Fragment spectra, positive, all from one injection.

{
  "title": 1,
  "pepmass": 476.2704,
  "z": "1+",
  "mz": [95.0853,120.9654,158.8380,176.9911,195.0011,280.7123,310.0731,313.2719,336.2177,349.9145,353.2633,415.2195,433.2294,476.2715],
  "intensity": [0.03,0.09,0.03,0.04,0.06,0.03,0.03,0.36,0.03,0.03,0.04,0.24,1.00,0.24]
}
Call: C21H44NO7P, seen as [M+Na]+: LPE 16:0. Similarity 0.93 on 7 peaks. Observed at 5.2 min.
Peak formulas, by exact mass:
- 95.0853 = C7H11+
- 176.9911 = C3H7NaO5P+
- 195.0011 = C3H9NaO6P+
- 313.2719 = C19H37O3+ (loss of C2H7NNaO4P)
- 353.2633 = C19H38NaO4+ (loss of C2H6NO3P)
- 415.2195 = C19H37NaO6P+ (loss of C2H7NO)
- 433.2294 = C19H39NaO7P+ (loss of C2H5N)
- 476.2715 = C21H44NNaO7P+ precursor

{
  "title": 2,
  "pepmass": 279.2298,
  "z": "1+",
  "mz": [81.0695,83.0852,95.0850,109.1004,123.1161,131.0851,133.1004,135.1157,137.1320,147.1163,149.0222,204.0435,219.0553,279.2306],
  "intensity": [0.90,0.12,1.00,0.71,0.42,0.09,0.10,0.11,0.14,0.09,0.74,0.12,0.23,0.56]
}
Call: Composition C18H31O2+; not identified further. Estimated probability 1.00. Observed at 5.5 min.
Peak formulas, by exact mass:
- 81.0695 = C6H9+ (loss of C12H22O2)
- 83.0852 = C6H11+ (loss of C12H20O2)
- 95.0850 = C7H11+ (loss of C11H20O2)
- 109.1004 = C8H13+ (loss of C10H18O2)
- 123.1161 = C9H15+ (loss of C9H16O2)
- 131.0851 = C10H11+ (loss of C8H20O2)
- 133.1004 = C10H13+ (loss of C8H18O2)
- 135.1157 = C10H15+ (loss of C8H16O2)
- 137.1320 = C10H17+ (loss of C8H14O2)
- 147.1163 = C11H15+ (loss of C7H16O2)
- 279.2306 = C18H31O2+ precursor

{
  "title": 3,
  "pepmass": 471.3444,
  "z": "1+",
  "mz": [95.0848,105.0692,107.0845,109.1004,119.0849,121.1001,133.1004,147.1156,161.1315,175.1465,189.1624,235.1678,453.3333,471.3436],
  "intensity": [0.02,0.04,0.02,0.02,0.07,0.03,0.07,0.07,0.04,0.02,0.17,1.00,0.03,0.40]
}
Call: Composition C30H47O4+; not identified further. Likely class: Prenol lipids. Estimated probability 1.00. Observed at 5.3 min.
Peak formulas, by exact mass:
- 105.0692 = C8H9+
- 119.0849 = C9H11+
- 133.1004 = C10H13+
- 147.1156 = C11H15+
- 189.1624 = C14H21+
- 235.1678 = C15H23O2+
- 471.3436 = C30H47O4+ precursor

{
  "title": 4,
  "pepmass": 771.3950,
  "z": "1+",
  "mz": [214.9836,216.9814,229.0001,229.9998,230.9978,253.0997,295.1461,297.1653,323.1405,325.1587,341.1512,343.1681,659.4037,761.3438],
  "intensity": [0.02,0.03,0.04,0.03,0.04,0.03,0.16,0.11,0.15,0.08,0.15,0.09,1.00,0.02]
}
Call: No confident match or formula. Observed at 5.8 min.

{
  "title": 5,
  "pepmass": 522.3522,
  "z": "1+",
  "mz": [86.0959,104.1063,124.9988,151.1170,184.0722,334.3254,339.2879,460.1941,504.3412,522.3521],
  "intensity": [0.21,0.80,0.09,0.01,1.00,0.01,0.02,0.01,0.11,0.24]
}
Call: [M+H]+ of LPC 18:1, C26H52NO7P (rule-based lipid annotation). Observed at 4.5 min.
Peak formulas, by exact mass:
- 86.0959 = C5H12N+
- 104.1063 = C5H14NO+
- 124.9988 = C2H6O4P+
- 184.0722 = C5H15NO4P+
- 504.3412 = C26H51NO6P+ (loss of H2O)
- 522.3521 = C26H53NO7P+ precursor

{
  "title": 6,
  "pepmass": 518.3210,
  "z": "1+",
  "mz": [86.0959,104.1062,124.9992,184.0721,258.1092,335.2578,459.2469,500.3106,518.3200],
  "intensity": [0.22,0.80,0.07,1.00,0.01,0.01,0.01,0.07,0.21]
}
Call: Level 3: LPC 18:3 | C26H48NO7P | [M+H]+. Observed at 5.1 min.
Peak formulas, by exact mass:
- 86.0959 = C5H12N+
- 104.1062 = C5H14NO+
- 124.9992 = C2H6O4P+
- 184.0721 = C5H15NO4P+
- 500.3106 = C26H47NO6P+ (loss of H2O)
- 518.3200 = C26H49NO7P+ precursor

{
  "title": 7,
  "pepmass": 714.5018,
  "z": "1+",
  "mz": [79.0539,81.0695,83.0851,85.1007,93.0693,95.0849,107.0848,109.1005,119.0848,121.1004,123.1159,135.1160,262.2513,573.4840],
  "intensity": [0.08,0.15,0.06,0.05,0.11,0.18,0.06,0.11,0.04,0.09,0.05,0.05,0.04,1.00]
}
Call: Lipid: PE 34:3 (C39H72NO8P, [M+H]+). Observed at 5.6 min.
Peak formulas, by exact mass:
- 79.0539 = C6H7+
- 81.0695 = C6H9+
- 83.0851 = C6H11+
- 85.1007 = C6H13+
- 93.0693 = C7H9+
- 95.0849 = C7H11+
- 107.0848 = C8H11+
- 109.1005 = C8H13+
- 119.0848 = C9H11+
- 121.1004 = C9H13+
- 123.1159 = C9H15+
- 135.1160 = C10H15+
- 262.2513 = C18H32N+
- 573.4840 = C37H65O4+ (loss of C2H8NO4P)

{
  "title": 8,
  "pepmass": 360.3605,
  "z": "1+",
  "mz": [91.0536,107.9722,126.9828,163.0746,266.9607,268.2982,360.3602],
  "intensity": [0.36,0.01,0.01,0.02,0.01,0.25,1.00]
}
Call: [M]+ of C25H46N: Cetalkonium, CCCCCCCCCCCCCCCC[N+](C)(C)Cc1ccccc1, or an isomer much like it. Likely class: Benzene and substituted derivatives. Estimated probability 0.94. Observed at 5.4 min.
Structure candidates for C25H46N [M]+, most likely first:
- Cetalkonium, CCCCCCCCCCCCCCCC[N+](C)(C)Cc1ccccc1 0.94
- none of these 0.06
Peak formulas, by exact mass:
- 91.0536 = C7H7+
- 268.2982 = C18H38N+ (loss of C7H8)
- 360.3602 = C25H46N+ precursor

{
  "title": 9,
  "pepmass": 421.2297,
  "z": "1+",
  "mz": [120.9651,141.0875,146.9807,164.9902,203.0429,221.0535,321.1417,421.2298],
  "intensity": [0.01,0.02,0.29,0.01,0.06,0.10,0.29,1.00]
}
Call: C18H39NaO7P+; most likely C18H39O7P as [M+Na]+. No structure assigned. Likely class: Organic phosphoric acids and derivatives. Estimated probability 1.00. Observed at 5.2 min.
Structure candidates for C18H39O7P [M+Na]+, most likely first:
- Tri(butoxyethyl)phosphate, CCCCOCCOP(=O)(OCCOCCCC)OCCOCCCC 0.17
- none of these 0.83
Peak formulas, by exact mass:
- 141.0875 = C6H14NaO2+
- 146.9807 = C2H5NaO4P+
- 203.0429 = C6H13NaO4P+
- 221.0535 = C6H15NaO5P+
- 321.1417 = C12H27NaO6P+ (loss of C6H12O)
- 421.2298 = C18H39NaO7P+ precursor

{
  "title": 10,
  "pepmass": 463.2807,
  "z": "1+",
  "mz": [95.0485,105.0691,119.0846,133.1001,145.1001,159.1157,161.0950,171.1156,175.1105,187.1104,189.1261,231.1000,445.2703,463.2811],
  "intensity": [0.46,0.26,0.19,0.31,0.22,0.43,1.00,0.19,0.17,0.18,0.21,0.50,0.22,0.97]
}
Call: Composition C30H39O4+; not identified further. Estimated probability 0.90. Observed at 4.3 min.
Peak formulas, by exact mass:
- 95.0485 = C6H7O+
- 105.0691 = C8H9+
- 119.0846 = C9H11+
- 133.1001 = C10H13+
- 145.1001 = C11H13+
- 159.1157 = C12H15+
- 161.0950 = C11H13O+
- 171.1156 = C13H15+
- 175.1105 = C12H15O+
- 187.1104 = C13H15O+
- 189.1261 = C13H17O+
- 231.1000 = C14H15O3+
- 445.2703 = C30H37O3+ (loss of H2O)
- 463.2811 = C30H39O4+ precursor

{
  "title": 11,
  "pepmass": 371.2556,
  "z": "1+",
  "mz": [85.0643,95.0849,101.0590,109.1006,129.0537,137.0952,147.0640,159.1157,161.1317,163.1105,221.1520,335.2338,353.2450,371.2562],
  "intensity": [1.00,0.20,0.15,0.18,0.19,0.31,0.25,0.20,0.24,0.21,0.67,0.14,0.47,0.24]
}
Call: Composition C24H35O3+; not identified further. Likely class: Steroids and steroid derivatives. Estimated probability 1.00. Observed at 5.3 min.
Peak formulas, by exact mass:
- 85.0643 = C5H9O+
- 95.0849 = C7H11+
- 101.0590 = C5H9O2+
- 109.1006 = C8H13+
- 129.0537 = C6H9O3+
- 137.0952 = C9H13O+
- 159.1157 = C12H15+
- 161.1317 = C12H17+
- 163.1105 = C11H15O+
- 221.1520 = C14H21O2+ (loss of C10H14O)
- 335.2338 = C24H31O+ (loss of 2 H2O)
- 353.2450 = C24H33O2+ (loss of H2O)
- 371.2562 = C24H35O3+ precursor

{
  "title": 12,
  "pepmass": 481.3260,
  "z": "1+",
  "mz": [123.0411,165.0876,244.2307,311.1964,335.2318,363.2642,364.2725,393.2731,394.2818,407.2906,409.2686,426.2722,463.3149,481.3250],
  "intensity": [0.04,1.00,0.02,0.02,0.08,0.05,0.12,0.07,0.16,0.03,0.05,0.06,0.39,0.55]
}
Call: Composition C29H46NaO4+; not identified further. This ion alone may not settle the call. Estimated probability 0.97. Observed at 5.4 min.
Peak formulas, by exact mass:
- 123.0411 = C5H8NaO2+
- 165.0876 = C8H14NaO2+
- 335.2318 = C22H32NaO+ (loss of C7H14O3)
- 363.2642 = C24H36NaO+ (loss of C5H10O3)
- 393.2731 = C25H38NaO2+ (loss of C4H8O2)
- 394.2818 = C25H39NaO2+•
- 409.2686 = C25H38NaO3+ (loss of C4H8O)
- 463.3149 = C29H44NaO3+ (loss of H2O)
- 481.3250 = C29H46NaO4+ precursor

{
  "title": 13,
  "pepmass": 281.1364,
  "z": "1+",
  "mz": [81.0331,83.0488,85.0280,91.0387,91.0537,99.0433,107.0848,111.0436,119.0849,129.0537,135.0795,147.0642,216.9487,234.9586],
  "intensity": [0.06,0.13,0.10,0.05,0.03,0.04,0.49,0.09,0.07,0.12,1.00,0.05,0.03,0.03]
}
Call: Composition C15H21O5+; not identified further. Estimated probability 0.99. Observed at 4.7 min.
Structure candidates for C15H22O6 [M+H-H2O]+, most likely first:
- Cc1ccc(C2OC(CO)C(O)C(C(O)CO)O2)cc1C 0.09
- Cc1ccc(C2OCC(O)C(C(O)C(O)CO)O2)c(C)c1 0.05
- none of these 0.86
Peak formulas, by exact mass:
- 81.0331 = C5H5O+
- 83.0488 = C5H7O+ (loss of C10H14O4)
- 85.0280 = C4H5O2+ (loss of C11H16O3)
- 91.0387 = C3H7O3+ (loss of C12H14O2)
- 107.0848 = C8H11+ (loss of C7H10O5)
- 111.0436 = C6H7O2+ (loss of C9H14O3)
- 119.0849 = C9H11+ (loss of C6H10O5)
- 129.0537 = C6H9O3+ (loss of C9H12O2)
- 135.0795 = C9H11O+ (loss of C6H10O4)
- 147.0642 = C6H11O4+ (loss of C9H10O)

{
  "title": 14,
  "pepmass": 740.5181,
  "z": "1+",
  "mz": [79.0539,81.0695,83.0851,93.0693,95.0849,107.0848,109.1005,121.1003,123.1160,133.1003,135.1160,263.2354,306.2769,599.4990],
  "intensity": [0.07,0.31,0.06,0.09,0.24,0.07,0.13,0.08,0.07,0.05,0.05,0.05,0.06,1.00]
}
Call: Lipid: PE 36:4 (C41H74NO8P, [M+H]+). Observed at 5.5 min.
Peak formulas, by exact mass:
- 79.0539 = C6H7+
- 81.0695 = C6H9+
- 83.0851 = C6H11+
- 93.0693 = C7H9+
- 95.0849 = C7H11+
- 107.0848 = C8H11+
- 109.1005 = C8H13+
- 121.1003 = C9H13+
- 123.1160 = C9H15+
- 133.1003 = C10H13+
- 135.1160 = C10H15+
- 263.2354 = C18H31O+
- 306.2769 = C20H36NO+
- 599.4990 = C39H67O4+ (loss of C2H8NO4P)

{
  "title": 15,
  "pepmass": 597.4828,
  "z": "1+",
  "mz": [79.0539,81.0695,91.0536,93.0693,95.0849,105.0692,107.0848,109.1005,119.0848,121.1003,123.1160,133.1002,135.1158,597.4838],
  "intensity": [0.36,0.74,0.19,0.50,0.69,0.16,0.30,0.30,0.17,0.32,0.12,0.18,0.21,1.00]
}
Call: Tentative composition C39H65O4+. Observed at 5.5 min.
Peak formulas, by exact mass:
- 79.0539 = C6H7+
- 81.0695 = C6H9+
- 91.0536 = C7H7+
- 93.0693 = C7H9+
- 95.0849 = C7H11+
- 105.0692 = C8H9+
- 107.0848 = C8H11+
- 109.1005 = C8H13+
- 119.0848 = C9H11+
- 121.1003 = C9H13+
- 123.1160 = C9H15+
- 133.1002 = C10H13+
- 135.1158 = C10H15+
- 597.4838 = C39H65O4+ precursor

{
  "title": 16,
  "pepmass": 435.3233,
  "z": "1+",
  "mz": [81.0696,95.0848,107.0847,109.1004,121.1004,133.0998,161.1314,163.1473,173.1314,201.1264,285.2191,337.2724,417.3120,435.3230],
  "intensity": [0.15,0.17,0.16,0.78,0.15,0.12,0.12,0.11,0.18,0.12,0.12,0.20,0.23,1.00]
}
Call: Composition C30H43O2+; not identified further. Estimated probability 1.00. Observed at 5.3 min.
Peak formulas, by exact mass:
- 81.0696 = C6H9+
- 95.0848 = C7H11+
- 107.0847 = C8H11+
- 109.1004 = C8H13+
- 121.1004 = C9H13+
- 133.0998 = C10H13+
- 161.1314 = C12H17+
- 163.1473 = C12H19+
- 173.1314 = C13H17+
- 201.1264 = C14H17O+
- 285.2191 = C20H29O+ (loss of C10H14O)
- 417.3120 = C30H41O+ (loss of H2O)
- 435.3230 = C30H43O2+ precursor

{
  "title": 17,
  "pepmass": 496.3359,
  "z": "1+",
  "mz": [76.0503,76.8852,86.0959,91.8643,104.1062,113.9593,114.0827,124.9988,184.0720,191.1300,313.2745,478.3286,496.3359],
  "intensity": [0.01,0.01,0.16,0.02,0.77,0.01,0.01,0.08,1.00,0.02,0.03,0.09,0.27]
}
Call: Fragments are those of a lysophosphatidylcholine. Mass fits LPC 16:0, C24H50NO7P, as [M+H]+. Branching and the place of the chain on the backbone are not determined. Observed at 4.1 min.
Peak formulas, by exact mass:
- 86.0959 = C5H12N+
- 104.1062 = C5H14NO+
- 124.9988 = C2H6O4P+
- 184.0720 = C5H15NO4P+
- 496.3359 = C24H51NO7P+ precursor

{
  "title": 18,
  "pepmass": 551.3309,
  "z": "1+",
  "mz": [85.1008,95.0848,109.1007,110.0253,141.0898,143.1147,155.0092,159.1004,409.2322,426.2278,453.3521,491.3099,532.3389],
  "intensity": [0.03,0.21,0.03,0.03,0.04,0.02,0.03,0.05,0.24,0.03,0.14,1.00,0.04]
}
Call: C32H48NaO6+; most likely C32H48O6 as [M+Na]+. No structure assigned. Estimated probability 0.94. Observed at 5.1 min.
Peak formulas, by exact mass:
- 95.0848 = C7H11+
- 159.1004 = C8H15O3+
- 409.2322 = C24H34NaO4+ (loss of C8H14O2)
- 491.3099 = C30H44NaO4+ (loss of C2H4O2)

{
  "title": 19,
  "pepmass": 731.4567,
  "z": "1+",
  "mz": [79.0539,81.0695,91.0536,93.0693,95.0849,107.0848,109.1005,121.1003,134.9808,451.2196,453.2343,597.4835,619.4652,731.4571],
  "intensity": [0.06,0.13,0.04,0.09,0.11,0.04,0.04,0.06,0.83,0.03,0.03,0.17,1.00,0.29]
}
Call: C40H69NaO8P+; most likely C40H69O8P as [M+Na]+. No structure assigned. Likely class: Glycerophospholipids. Estimated probability 0.92. Observed at 5.6 min.
Structure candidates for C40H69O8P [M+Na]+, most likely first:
- CCC=CCC=CCC=CCCCCCCCC(=O)OC(COC(=O)CCCCCCCC=CCC=CCCCCC)COP(=O)(O)OC 0.30
- CCC=CCC=CCC=CCCCCCCCCCC(=O)OC(COC(=O)CCCCCCCC=CCC=CCCC)COP(=O)(O)OC 0.07
- none of these 0.63
Peak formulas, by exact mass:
- 79.0539 = C6H7+
- 81.0695 = C6H9+
- 93.0693 = C7H9+
- 95.0849 = C7H11+
- 107.0848 = C8H11+
- 109.1005 = C8H13+
- 121.1003 = C9H13+
- 134.9808 = CH5NaO4P+
- 731.4571 = C40H69NaO8P+ precursor

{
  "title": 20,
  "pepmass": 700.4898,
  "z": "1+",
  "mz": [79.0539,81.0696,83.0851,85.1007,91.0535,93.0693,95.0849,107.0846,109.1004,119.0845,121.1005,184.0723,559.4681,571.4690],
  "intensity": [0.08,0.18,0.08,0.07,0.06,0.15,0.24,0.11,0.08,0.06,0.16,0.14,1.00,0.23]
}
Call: Composition C38H71NO8P+; not identified further. Likely class: Glycerophospholipids. Estimated probability 1.00. Observed at 5.3 min.
Peak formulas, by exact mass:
- 79.0539 = C6H7+
- 81.0696 = C6H9+
- 83.0851 = C6H11+
- 85.1007 = C6H13+
- 91.0535 = C7H7+
- 93.0693 = C7H9+
- 95.0849 = C7H11+
- 107.0846 = C8H11+
- 109.1004 = C8H13+
- 119.0845 = C9H11+
- 121.1005 = C9H13+
- 184.0723 = C5H15NO4P+
- 559.4681 = C36H63O4+ (loss of C2H8NO4P)
- 571.4690 = C37H63O4+ (loss of CH8NO4P)

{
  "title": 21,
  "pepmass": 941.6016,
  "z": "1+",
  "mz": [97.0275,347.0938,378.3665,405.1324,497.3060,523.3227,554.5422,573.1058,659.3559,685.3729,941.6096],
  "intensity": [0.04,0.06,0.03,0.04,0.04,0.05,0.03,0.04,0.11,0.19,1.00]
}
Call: No annotation. Observed at 5.7 min.

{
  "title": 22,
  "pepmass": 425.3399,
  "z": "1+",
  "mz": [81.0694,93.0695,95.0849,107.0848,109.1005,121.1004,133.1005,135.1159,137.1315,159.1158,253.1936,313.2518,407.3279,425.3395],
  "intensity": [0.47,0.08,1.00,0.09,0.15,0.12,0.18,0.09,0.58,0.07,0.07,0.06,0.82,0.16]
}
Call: Composition C29H45O2+; not identified further. Estimated probability 0.97. Observed at 5.7 min.
Peak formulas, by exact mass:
- 81.0694 = C6H9+
- 93.0695 = C7H9+
- 95.0849 = C7H11+
- 107.0848 = C8H11+
- 109.1005 = C8H13+
- 121.1004 = C9H13+
- 133.1005 = C10H13+
- 135.1159 = C10H15+
- 137.1315 = C10H17+
- 159.1158 = C12H15+
- 253.1936 = C19H25+ (loss of C10H20O2)
- 313.2518 = C22H33O+ (loss of C7H12O)
- 407.3279 = C29H43O+ (loss of H2O)
- 425.3395 = C29H45O2+ precursor

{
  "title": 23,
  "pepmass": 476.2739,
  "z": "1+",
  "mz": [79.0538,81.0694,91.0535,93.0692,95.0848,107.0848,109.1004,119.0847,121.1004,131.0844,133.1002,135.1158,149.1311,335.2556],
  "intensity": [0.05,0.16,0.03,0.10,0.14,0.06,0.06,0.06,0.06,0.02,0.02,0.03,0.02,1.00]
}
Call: [M+H]+ of LPE 18:3, C23H42NO7P (rule-based lipid annotation). Observed at 4.8 min.
Peak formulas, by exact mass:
- 79.0538 = C6H7+
- 81.0694 = C6H9+
- 93.0692 = C7H9+
- 95.0848 = C7H11+
- 107.0848 = C8H11+
- 109.1004 = C8H13+
- 119.0847 = C9H11+
- 121.1004 = C9H13+
- 335.2556 = C21H35O3+ (loss of C2H8NO4P)

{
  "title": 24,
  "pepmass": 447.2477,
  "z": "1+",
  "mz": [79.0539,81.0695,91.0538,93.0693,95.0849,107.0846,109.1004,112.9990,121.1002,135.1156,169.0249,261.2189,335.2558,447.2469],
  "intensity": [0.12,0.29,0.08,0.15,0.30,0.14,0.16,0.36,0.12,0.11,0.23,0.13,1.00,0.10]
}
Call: C22H40O7P+; most likely C22H39O7P as [M+H]+. No structure assigned. Likely class: Glycerophospholipids. Estimated probability 0.98. Observed at 5.3 min.
Structure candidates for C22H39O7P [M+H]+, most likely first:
- CCC=CCC=CCC=CCCCCCCCC(=O)OCC(O)COP(=O)(O)OC (in silico) 0.11
- CCC=CCC=CCC=CCCCCCCCC(=O)OC(CO)COP(=O)(O)OC (in silico) 0.04
- none of these 0.85
Peak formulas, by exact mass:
- 79.0539 = C6H7+
- 81.0695 = C6H9+
- 91.0538 = C7H7+
- 93.0693 = C7H9+
- 95.0849 = C7H11+
- 107.0846 = C8H11+
- 109.1004 = C8H13+
- 112.9990 = CH6O4P+
- 121.1002 = C9H13+
- 135.1156 = C10H15+
- 169.0249 = C4H10O5P+
- 261.2189 = C18H29O+ (loss of C4H11O6P)
- 335.2558 = C21H35O3+ (loss of CH5O4P)
- 447.2469 = C22H40O7P+ precursor

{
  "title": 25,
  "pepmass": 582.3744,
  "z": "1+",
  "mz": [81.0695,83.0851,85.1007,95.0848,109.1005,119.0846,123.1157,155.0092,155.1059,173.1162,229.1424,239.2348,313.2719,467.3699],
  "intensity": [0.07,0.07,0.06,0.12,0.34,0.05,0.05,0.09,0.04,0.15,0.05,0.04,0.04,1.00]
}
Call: Composition C28H57NO9P+; not identified further. Likely class: Glycerophospholipids. Estimated probability 1.00. Observed at 5.4 min.
Peak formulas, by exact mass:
- 81.0695 = C6H9+
- 83.0851 = C6H11+
- 85.1007 = C6H13+
- 95.0848 = C7H11+
- 109.1005 = C8H13+
- 119.0846 = C9H11+
- 123.1157 = C9H15+
- 155.0092 = C3H8O5P+
- 155.1059 = C9H15O2+
- 173.1162 = C9H17O3+
- 229.1424 = C12H21O4+

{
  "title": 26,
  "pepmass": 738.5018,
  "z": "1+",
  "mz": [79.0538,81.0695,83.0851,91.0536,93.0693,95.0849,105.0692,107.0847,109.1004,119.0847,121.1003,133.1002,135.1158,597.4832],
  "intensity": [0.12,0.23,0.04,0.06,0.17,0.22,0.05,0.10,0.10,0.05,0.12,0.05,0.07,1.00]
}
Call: PE 36:5, C41H72NO8P, [M+H]+; phosphatidylethanolamine by its class-specific fragments. Observed at 5.1 min.
Peak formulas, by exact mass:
- 79.0538 = C6H7+
- 81.0695 = C6H9+
- 83.0851 = C6H11+
- 91.0536 = C7H7+
- 93.0693 = C7H9+
- 95.0849 = C7H11+
- 105.0692 = C8H9+
- 107.0847 = C8H11+
- 109.1004 = C8H13+
- 119.0847 = C9H11+
- 121.1003 = C9H13+
- 133.1002 = C10H13+
- 135.1158 = C10H15+
- 597.4832 = C39H65O4+ (loss of C2H8NO4P)

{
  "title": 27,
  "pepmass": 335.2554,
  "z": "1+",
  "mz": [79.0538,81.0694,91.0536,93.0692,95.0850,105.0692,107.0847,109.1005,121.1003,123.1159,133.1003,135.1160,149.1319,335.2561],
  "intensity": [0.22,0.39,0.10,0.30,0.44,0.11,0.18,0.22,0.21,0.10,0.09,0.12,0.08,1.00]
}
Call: Composition C21H35O3+; not identified further. Estimated probability 1.00. Observed at 5.3 min.
Peak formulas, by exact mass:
- 79.0538 = C6H7+
- 81.0694 = C6H9+
- 91.0536 = C7H7+
- 93.0692 = C7H9+
- 95.0850 = C7H11+
- 105.0692 = C8H9+
- 107.0847 = C8H11+
- 109.1005 = C8H13+
- 121.1003 = C9H13+
- 123.1159 = C9H15+
- 133.1003 = C10H13+
- 135.1160 = C10H15+
- 149.1319 = C11H17+ (loss of C10H18O3)
- 335.2561 = C21H35O3+ precursor

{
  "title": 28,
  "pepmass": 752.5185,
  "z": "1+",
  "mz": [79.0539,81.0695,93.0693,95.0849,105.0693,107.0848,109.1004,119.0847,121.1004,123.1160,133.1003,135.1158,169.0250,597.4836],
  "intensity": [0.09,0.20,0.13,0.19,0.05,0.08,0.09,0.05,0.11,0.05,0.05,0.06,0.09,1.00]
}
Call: Composition C42H75NO8P+; not identified further. Likely class: Glycerophospholipids. Estimated probability 0.97. Observed at 5.8 min.
Peak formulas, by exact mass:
- 79.0539 = C6H7+
- 81.0695 = C6H9+
- 93.0693 = C7H9+
- 95.0849 = C7H11+
- 105.0693 = C8H9+
- 107.0848 = C8H11+
- 109.1004 = C8H13+
- 119.0847 = C9H11+
- 121.1004 = C9H13+
- 123.1160 = C9H15+
- 133.1003 = C10H13+
- 135.1158 = C10H15+
- 169.0250 = C4H10O5P+

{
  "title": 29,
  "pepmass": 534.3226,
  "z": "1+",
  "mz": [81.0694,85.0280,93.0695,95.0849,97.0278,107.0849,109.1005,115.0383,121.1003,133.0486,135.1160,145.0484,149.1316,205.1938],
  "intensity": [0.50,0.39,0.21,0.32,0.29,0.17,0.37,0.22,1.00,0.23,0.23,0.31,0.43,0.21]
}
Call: C26H48NO10+; most likely C26H44O10 as [M+NH4]+. No structure assigned. Likely class: Prenol lipids. Estimated probability 1.00. Observed at 4.2 min.
Structure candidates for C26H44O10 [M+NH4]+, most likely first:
- CC1CCC(C(C)(C)OC2OC(COC3OCC(O)C(O)C3O)C(O)C(O)C2O)CC2=C1CCC2C 0.08
- C=CC(C)(CCC=C(C)CCC=C(C)C)OC1OC(COC2OCC(O)C(O)C2O)C(O)C(O)C1O (in silico) 0.04
- none of these 0.88
Peak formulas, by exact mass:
- 81.0694 = C6H9+
- 85.0280 = C4H5O2+
- 93.0695 = C7H9+
- 95.0849 = C7H11+
- 97.0278 = C5H5O2+
- 107.0849 = C8H11+
- 109.1005 = C8H13+
- 115.0383 = C5H7O3+
- 121.1003 = C9H13+
- 133.0486 = C5H9O4+
- 135.1160 = C10H15+
- 145.0484 = C6H9O4+
- 149.1316 = C11H17+
- 205.1938 = C15H25+

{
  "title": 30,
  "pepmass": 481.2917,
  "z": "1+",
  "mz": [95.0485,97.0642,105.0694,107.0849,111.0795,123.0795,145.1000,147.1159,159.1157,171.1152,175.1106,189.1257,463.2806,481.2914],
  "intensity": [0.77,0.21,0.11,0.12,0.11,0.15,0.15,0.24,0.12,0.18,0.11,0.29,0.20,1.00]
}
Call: Composition C30H41O5+; not identified further. Likely class: Steroids and steroid derivatives. Estimated probability 1.00. Observed at 4.2 min.
Peak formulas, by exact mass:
- 95.0485 = C6H7O+
- 97.0642 = C6H9O+
- 105.0694 = C8H9+
- 107.0849 = C8H11+
- 111.0795 = C7H11O+
- 123.0795 = C8H11O+
- 145.1000 = C11H13+
- 147.1159 = C11H15+
- 159.1157 = C12H15+
- 171.1152 = C13H15+
- 175.1106 = C12H15O+
- 189.1257 = C13H17O+
- 463.2806 = C30H39O4+ (loss of H2O)
- 481.2914 = C30H41O5+ precursor

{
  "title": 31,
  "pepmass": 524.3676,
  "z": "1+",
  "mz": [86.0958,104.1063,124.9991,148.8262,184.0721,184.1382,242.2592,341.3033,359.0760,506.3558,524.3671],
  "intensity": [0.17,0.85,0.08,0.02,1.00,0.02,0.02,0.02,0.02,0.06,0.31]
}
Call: lysophosphatidylcholine; LPC 18:0; C26H54NO7P; [M+H]+. Observed at 4.6 min.
Peak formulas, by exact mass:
- 86.0958 = C5H12N+
- 104.1063 = C5H14NO+
- 124.9991 = C2H6O4P+
- 184.0721 = C5H15NO4P+
- 506.3558 = C26H53NO6P+ (loss of H2O)
- 524.3671 = C26H55NO7P+ precursor

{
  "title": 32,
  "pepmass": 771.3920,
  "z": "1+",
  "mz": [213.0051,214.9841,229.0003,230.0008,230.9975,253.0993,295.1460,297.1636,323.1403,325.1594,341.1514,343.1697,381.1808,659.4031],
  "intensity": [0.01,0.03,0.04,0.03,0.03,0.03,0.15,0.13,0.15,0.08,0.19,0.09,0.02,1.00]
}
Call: Not annotated. Observed at 5.8 min.

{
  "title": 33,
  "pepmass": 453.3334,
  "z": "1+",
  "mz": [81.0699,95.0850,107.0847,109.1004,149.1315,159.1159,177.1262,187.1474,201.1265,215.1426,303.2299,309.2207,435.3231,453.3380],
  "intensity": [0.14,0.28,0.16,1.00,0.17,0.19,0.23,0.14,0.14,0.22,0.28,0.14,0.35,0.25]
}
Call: Composition C30H45O3+; not identified further. Estimated probability 1.00. Observed at 5.6 min.
Peak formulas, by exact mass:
- 81.0699 = C6H9+
- 95.0850 = C7H11+
- 107.0847 = C8H11+
- 109.1004 = C8H13+
- 149.1315 = C11H17+
- 159.1159 = C12H15+
- 177.1262 = C12H17O+
- 187.1474 = C14H19+
- 201.1265 = C14H17O+
- 303.2299 = C20H31O2+ (loss of C10H14O)
- 435.3231 = C30H43O2+ (loss of H2O)
- 453.3380 = C30H45O3+ precursor

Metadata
Sample origin: Cucumis melo
Acquired on: Q Exactive
Sample metadata: material: seed radicle; treatment: TasA
Study: Bacterized roots 3 (missing samples)
